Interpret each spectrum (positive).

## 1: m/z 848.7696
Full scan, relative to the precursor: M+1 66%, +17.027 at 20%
577.516 1.00 C37H69O4+; 83.086 0.75 C6H11+
575.503 0.71 C37H67O4+; 109.101 0.64 C8H13+
95.086 0.53 C7H11+; 71.086 0.46 C5H11+
546.347 0.46; 85.101 0.44 C6H13+
549.485 0.44 C35H65O4+; 108.103 0.42
92.010 0.39; 143.856 0.38
121.101 0.34 C9H13+; 142.120 0.33
Result: Composition C53H102NO6+; not identified further. Likely class: Glycerolipids. Estimated probability 1.00. Retention time: 1745 s. Collision energy 30.

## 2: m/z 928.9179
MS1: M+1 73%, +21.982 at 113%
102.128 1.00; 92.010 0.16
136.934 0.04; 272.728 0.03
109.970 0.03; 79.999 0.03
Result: No confident match or formula. Retention time: 1746 s. Collision energy 30.

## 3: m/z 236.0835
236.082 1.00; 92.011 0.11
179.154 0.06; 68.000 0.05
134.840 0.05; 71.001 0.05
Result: Not annotated. Retention time: 1749 s. Collision energy 30.

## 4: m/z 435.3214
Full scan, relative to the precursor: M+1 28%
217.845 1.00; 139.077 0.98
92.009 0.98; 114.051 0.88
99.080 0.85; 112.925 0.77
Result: Unknown. Retention time: 1749 s. Collision energy 30.

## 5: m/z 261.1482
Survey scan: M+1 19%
149.023 1.00 C8H5O3+; 57.070 0.15 C4H9+
71.085 0.15 C5H11+; 121.028 0.04
65.039 0.02
Result: Composition C16H21O3+; not identified further. Likely class: Benzene and substituted derivatives. Estimated probability 1.00. Retention time: 1750 s. Collision energy 30.

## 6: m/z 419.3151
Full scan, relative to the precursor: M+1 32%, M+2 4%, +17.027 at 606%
149.023 1.00 C8H5O3+; 71.086 0.82 C5H11+
57.070 0.43 C4H9+; 85.101 0.41 C6H13+
92.010 0.07; 63.884 0.05
88.875 0.05
Result: Composition C26H43O4+; not identified further. Likely class: Benzene and substituted derivatives. Estimated probability 1.00. Retention time: 1751 s. Collision energy 30.

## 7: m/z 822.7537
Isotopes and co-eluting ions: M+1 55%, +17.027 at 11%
549.487 1.00 C35H65O4+; 551.500 0.53
81.070 0.48 C6H9+; 92.012 0.42
95.085 0.40 C7H11+; 71.086 0.37 C5H11+
83.085 0.31 C6H11+; 57.070 0.26 C4H9+
109.101 0.24 C8H13+; 67.054 0.20 C5H7+
97.101 0.20 C7H13+; 232.986 0.17
154.883 0.17; 69.070 0.15 C5H9+
Result: Lipid: TG 48:1 (C51H96O6, [M+NH4]+). Sum composition; the individual chains are not resolved. Retention time: 1751 s. Collision energy 30.

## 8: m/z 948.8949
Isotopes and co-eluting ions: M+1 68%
563.503 1.00 C36H67O4+; 95.085 0.70 C7H11+
677.642 0.56 C44H85O4+; 675.624 0.53
81.070 0.47 C6H9+; 83.085 0.45 C6H11+
71.085 0.41 C5H11+; 85.101 0.38 C6H13+
109.101 0.38 C8H13+; 67.054 0.36 C5H7+
97.101 0.33 C7H13+; 69.070 0.31 C5H9+
549.489 0.29; 663.632 0.29
Result: Composition C60H118NO6+; not identified further. Likely class: Glycerolipids. Estimated probability 0.99. Retention time: 1753 s. Collision energy 30.

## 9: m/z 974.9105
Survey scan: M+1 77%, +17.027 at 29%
703.661 1.00 C46H87O4+; 561.489 0.66
675.623 0.53; 83.086 0.45 C6H11+
92.010 0.44; 81.070 0.44 C6H9+
934.278 0.44; 71.086 0.42 C5H11+
575.506 0.40; 689.651 0.40
97.101 0.37 C7H13+; 535.253 0.36
217.178 0.33; 121.101 0.33 C9H13+
Result: triacylglycerol; TG 59:2; C62H116O6; [M+NH4]+. Only the total of carbons and double bonds is known. Retention time: 1753 s. Collision energy 30.

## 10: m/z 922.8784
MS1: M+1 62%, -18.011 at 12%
71.085 1.00 C5H11+; 95.085 0.93 C7H11+
649.607 0.91; 621.578 0.88 C40H77O4+
92.008 0.69; 565.516 0.69 C36H69O4+
83.085 0.58 C6H11+; 109.101 0.57 C8H13+
635.591 0.55; 85.101 0.53 C6H13+
81.069 0.44 C6H9+; 97.101 0.41 C7H13+
894.722 0.34; 756.220 0.32
Result: Composition C58H116NO6+; not identified further. Likely class: Glycerolipids. Estimated probability 0.99. Retention time: 1754 s. Collision energy 30.

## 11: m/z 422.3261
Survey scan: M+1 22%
149.023 1.00 C8H5O3+; 71.085 0.13 C5H11+
167.033 0.11 C8H7O4+; 57.070 0.09 C4H9+
102.127 0.07; 120.840 0.07
203.987 0.05; 156.881 0.05
215.934 0.05
Result: Ion C25H44NO4+, likely [M+NH4]+ of C25H40O4; structure open. Likely class: Benzene and substituted derivatives. Estimated probability 0.93. Retention time: 1756 s. Collision energy 30.

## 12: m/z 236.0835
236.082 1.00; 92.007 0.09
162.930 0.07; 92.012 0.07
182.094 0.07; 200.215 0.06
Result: Not annotated. Retention time: 1756 s. Collision energy 30.

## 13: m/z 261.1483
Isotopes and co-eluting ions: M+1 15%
149.023 1.00 C8H5O3+; 71.085 0.16 C5H11+
57.070 0.15 C4H9+; 121.028 0.04
65.038 0.02
Result: Composition C16H21O3+; not identified further. Estimated probability 1.00. Retention time: 1757 s. Collision energy 30.

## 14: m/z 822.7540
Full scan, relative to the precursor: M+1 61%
549.486 1.00 C35H65O4+; 551.500 0.63
95.085 0.54 C7H11+; 57.070 0.39 C4H9+
81.070 0.36 C6H9+; 109.101 0.35 C8H13+
69.070 0.30 C5H9+; 83.085 0.28 C6H11+
71.085 0.27 C5H11+; 123.117 0.27 C9H15+
563.501 0.26 C36H67O4+; 85.101 0.21 C6H13+
97.101 0.20 C7H13+; 805.744 0.20
Result: Level 3: TG 48:1 | C51H96O6 | [M+NH4]+. Retention time: 1758 s. Collision energy 30.

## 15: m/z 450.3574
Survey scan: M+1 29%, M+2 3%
60.081 1.00 C3H10N+; 149.023 0.10 C8H5O3+
92.010 0.05; 88.112 0.02
155.070 0.01; 93.976 0.01
167.035 0.01; 151.127 0.01
144.125 0.01; 302.121 0.01
57.070 0.01; 120.924 0.01
231.946 0.01
Result: Composition C27H48NO4+; not identified further. Estimated probability 0.97. Retention time: 1758 s. Collision energy 30.

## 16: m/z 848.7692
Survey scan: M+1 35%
95.085 1.00 C7H11+; 81.069 0.84 C6H9+
577.516 0.63 C37H69O4+; 109.101 0.62 C8H13+
71.085 0.61 C5H11+; 135.115 0.58
97.101 0.58 C7H13+; 69.070 0.54 C5H9+
481.772 0.51; 83.085 0.47 C6H11+
94.024 0.40
Result: Ion C53H102NO6+, likely [M+NH4]+ of C53H98O6; structure open. Likely class: Glycerolipids. Estimated probability 0.94. Retention time: 1758 s. Collision energy 30.

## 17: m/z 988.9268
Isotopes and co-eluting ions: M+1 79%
577.518 1.00 C37H69O4+; 95.085 0.82 C7H11+
689.644 0.80 C45H85O4+; 81.070 0.71 C6H9+
715.666 0.67; 97.101 0.46 C7H13+
687.622 0.46; 605.545 0.43
92.011 0.43; 83.085 0.38 C6H11+
69.070 0.37 C5H9+; 109.101 0.37 C8H13+
135.116 0.26 C10H15+; 121.101 0.24 C9H13+
Result: Composition C63H122NO6+; not identified further. Estimated probability 1.00. Retention time: 1759 s. Collision energy 30.

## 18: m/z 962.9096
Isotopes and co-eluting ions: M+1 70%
689.645 1.00 C45H85O4+; 92.012 0.60
551.499 0.58; 579.534 0.56 C37H71O4+
95.085 0.56 C7H11+; 88.112 0.54
81.070 0.53 C6H9+; 83.085 0.46 C6H11+
661.610 0.44 C43H81O4+; 109.101 0.40 C8H13+
71.085 0.40 C5H11+; 92.006 0.37
69.070 0.32 C5H9+; 456.444 0.32
Result: Composition C61H120NO6+; not identified further. Likely class: Glycerolipids. Estimated probability 0.99. Retention time: 1759 s. Collision energy 30.

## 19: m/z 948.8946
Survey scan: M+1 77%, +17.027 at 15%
563.501 1.00 C36H67O4+; 81.070 0.99 C6H9+
677.641 0.88 C44H85O4+; 71.085 0.87 C5H11+
95.085 0.67 C7H11+; 85.101 0.55 C6H13+
535.467 0.50; 92.009 0.49
675.635 0.47; 83.086 0.44 C6H11+
808.329 0.42; 88.112 0.40
549.488 0.39; 620.931 0.36
Result: Composition C60H118NO6+; not identified further. Estimated probability 0.95. Retention time: 1760 s. Collision energy 30.

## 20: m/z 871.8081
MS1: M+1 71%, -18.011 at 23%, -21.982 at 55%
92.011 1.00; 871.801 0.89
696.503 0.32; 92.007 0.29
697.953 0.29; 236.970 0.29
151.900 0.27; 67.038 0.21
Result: Not annotated. Retention time: 1762 s. Collision energy 30.

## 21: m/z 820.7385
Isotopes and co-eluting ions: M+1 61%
549.483 1.00; 547.469 0.77 C35H63O4+
83.086 0.71 C6H11+; 95.085 0.69 C7H11+
81.070 0.68 C6H9+; 67.054 0.67 C5H7+
109.101 0.62 C8H13+; 57.070 0.56 C4H9+
69.070 0.45 C5H9+; 92.009 0.43
121.101 0.41 C9H13+; 704.451 0.38
135.116 0.36 C10H15+; 596.662 0.36
Result: [M+NH4]+ of TG 48:2, C51H94O6 (rule-based lipid annotation). Sum composition; the individual chains are not resolved. Retention time: 1762 s. Collision energy 30.

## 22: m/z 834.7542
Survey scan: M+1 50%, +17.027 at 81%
92.010 1.00; 563.501 0.74 C36H67O4+
549.490 0.49; 561.488 0.37
83.085 0.37 C6H11+; 575.499 0.35
246.842 0.27; 174.119 0.27
69.070 0.25 C5H9+; 109.876 0.24
267.845 0.24; 71.085 0.22 C5H11+
72.897 0.21
Result: Ion formula probably C52H100NO6+. Retention time: 1763 s. Collision energy 30.

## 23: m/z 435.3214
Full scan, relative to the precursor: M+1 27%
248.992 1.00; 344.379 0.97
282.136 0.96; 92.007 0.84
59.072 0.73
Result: Unassigned. Retention time: 1764 s. Collision energy 30.

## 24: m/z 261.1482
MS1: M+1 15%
149.023 1.00 C8H5O3+; 71.085 0.15 C5H11+
57.070 0.14 C4H9+; 121.028 0.04
65.038 0.02; 191.071 0.01
Result: Composition C16H21O3+; not identified further. Likely class: Benzene and substituted derivatives. Estimated probability 1.00. Retention time: 1764 s. Collision energy 30.

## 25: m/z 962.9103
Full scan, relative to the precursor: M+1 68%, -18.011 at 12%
689.641 1.00 C45H85O4+; 71.085 0.76 C5H11+
551.500 0.60 C35H67O4+; 83.085 0.52 C6H11+
95.085 0.51 C7H11+; 109.101 0.49 C8H13+
97.101 0.45 C7H13+; 661.606 0.44
579.533 0.40 C37H71O4+; 81.070 0.37 C6H9+
67.054 0.34 C5H7+; 85.101 0.30 C6H13+
123.116 0.25 C9H15+; 675.614 0.24 C43H81NO4+•
Result: Composition C61H120NO6+; not identified further. Likely class: Glycerolipids. Estimated probability 1.00. Retention time: 1766 s. Collision energy 30.

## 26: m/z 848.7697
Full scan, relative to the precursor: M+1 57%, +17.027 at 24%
577.513 1.00; 549.485 0.90 C35H65O4+
575.500 0.81 C37H67O4+; 83.085 0.42 C6H11+
95.085 0.34 C7H11+; 121.101 0.33 C9H13+
97.101 0.33 C7H13+; 563.501 0.32 C36H67O4+
109.101 0.30 C8H13+; 81.070 0.26 C6H9+
69.070 0.26 C5H9+; 71.085 0.26 C5H11+
237.222 0.20; 135.117 0.19 C10H15+
Result: [M+NH4]+ of TG 50:2, C53H98O6 (rule-based lipid annotation). Sum composition; the individual chains are not resolved. Retention time: 1767 s. Collision energy 30.

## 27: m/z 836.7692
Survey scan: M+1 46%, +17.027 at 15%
95.086 1.00 C7H11+; 563.502 0.73 C36H67O4+
549.478 0.58; 69.070 0.47 C5H9+
284.029 0.47; 71.085 0.45 C5H11+
81.070 0.43 C6H9+
Result: Ion formula probably C52H102NO6+. Retention time: 1768 s. Collision energy 30.

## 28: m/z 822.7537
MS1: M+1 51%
549.487 1.00 C35H65O4+; 551.502 0.45 C35H67O4+
81.070 0.26 C6H9+; 71.085 0.25 C5H11+
95.085 0.24 C7H11+; 83.085 0.17 C6H11+
57.070 0.14 C4H9+; 523.468 0.14
97.101 0.12 C7H13+; 776.456 0.11
92.008 0.10; 679.225 0.10
655.617 0.10; 120.906 0.08
Result: [M+NH4]+ of TG 48:1, C51H96O6 (rule-based lipid annotation). Retention time: 1770 s. Collision energy 30.

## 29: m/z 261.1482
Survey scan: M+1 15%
149.023 1.00 C8H5O3+; 57.070 0.16 C4H9+
71.085 0.15 C5H11+; 121.028 0.04
92.009 0.02; 65.039 0.02
Result: Composition C16H21O3+; not identified further. Estimated probability 1.00. Retention time: 1771 s. Collision energy 30.

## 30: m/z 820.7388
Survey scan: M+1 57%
549.486 1.00 C35H65O4+; 547.470 0.55 C35H63O4+
95.085 0.50 C7H11+; 81.070 0.42 C6H9+
83.085 0.34 C6H11+; 57.070 0.33 C4H9+
67.054 0.31 C5H7+; 121.101 0.29 C9H13+
71.085 0.20 C5H11+; 109.101 0.19 C8H13+
69.070 0.16 C5H9+; 97.100 0.16 C7H13+
237.221 0.15 C16H29O+; 796.304 0.15
Result: triacylglycerol; TG 48:2; C51H94O6; [M+NH4]+. Retention time: 1771 s. Collision energy 30.

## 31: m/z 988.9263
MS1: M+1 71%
689.646 1.00; 575.496 0.45
81.070 0.38 C6H9+; 95.085 0.37 C7H11+
83.085 0.32 C6H11+; 603.530 0.31
717.673 0.31 C47H89O4+; 69.070 0.21 C5H9+
71.086 0.21 C5H11+; 97.101 0.20 C7H13+
121.101 0.18 C9H13+; 109.101 0.14 C8H13+
666.618 0.14; 135.117 0.13 C10H15+
Result: triacylglycerol; TG 60:2; C63H118O6; [M+NH4]+. Retention time: 1772 s. Collision energy 30.

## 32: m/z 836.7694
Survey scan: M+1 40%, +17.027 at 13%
563.502 1.00 C36H67O4+; 95.085 0.42 C7H11+
549.490 0.40; 565.519 0.36 C36H69O4+
81.070 0.32 C6H9+; 554.174 0.31
361.277 0.29; 261.182 0.26
180.817 0.23; 141.116 0.23
92.011 0.22; 58.056 0.21
76.940 0.21
Result: Lipid: TG 49:1 (C52H98O6, [M+NH4]+). Retention time: 1775 s. Collision energy 30.

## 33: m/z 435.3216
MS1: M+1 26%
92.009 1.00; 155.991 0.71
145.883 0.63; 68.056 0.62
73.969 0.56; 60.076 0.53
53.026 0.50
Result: Not annotated. Retention time: 1776 s. Collision energy 30.

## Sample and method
Organism: Mus musculus
Mass spectrometer: Thermo Q Exactive Orbitrap
Time: 96 h
Treatment: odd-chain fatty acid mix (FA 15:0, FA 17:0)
Strain: 3T3-L1
Genotype: wild type
Material: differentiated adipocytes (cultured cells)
Dose: 100 uM
Study: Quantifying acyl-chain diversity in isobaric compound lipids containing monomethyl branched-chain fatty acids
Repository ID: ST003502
